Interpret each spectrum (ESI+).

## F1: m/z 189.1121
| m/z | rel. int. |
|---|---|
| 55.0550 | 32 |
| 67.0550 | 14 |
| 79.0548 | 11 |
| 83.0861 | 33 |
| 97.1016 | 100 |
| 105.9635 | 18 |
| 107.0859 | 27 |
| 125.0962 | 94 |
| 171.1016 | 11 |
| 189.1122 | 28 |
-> The ion is C9H17O4+. Class: Fatty Acyls. tR 184 s.
Annotated peaks: 55.0550: C4H7+; 67.0550: C5H7+; 79.0548: C6H7+; 83.0861: C6H11+; 97.1016: C7H13+; 107.0859: C8H11+; 125.0962: C8H13O+; 171.1016: C9H15O3+; 189.1122: C9H17O4+ (precursor)

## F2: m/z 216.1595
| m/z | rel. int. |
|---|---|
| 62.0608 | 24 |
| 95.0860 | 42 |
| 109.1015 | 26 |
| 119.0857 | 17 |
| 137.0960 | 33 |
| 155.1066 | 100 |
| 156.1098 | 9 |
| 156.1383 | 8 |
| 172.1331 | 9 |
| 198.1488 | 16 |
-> Best ion formula, uncertain: C11H22NO3+. tR 184 s.
Annotated peaks: 62.0608: C2H8NO+; 95.0860: C7H11+; 109.1015: C8H13+; 119.0857: C9H11+; 137.0960: C9H13O+; 155.1066: C9H15O2+; 156.1383: C9H18NO+; 172.1331: C9H18NO2+; 198.1488: C11H20NO2+

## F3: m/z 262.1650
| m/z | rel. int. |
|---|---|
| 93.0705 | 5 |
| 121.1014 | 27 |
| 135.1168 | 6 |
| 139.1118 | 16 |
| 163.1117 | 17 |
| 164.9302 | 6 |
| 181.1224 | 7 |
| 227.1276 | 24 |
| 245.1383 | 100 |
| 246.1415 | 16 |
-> The ion is C12H24NO5+. tR 187 s.
Annotated peaks: 93.0705: C7H9+; 121.1014: C9H13+; 135.1168: C10H15+; 139.1118: C9H15O+; 163.1117: C11H15O+; 181.1224: C11H17O2+; 227.1276: C12H19O4+; 245.1383: C12H21O5+

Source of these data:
Organism or sample type: Homo sapiens
Acquired on: Q Exactive
Study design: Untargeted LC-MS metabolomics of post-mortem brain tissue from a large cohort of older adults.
Material: brain tissue
Study: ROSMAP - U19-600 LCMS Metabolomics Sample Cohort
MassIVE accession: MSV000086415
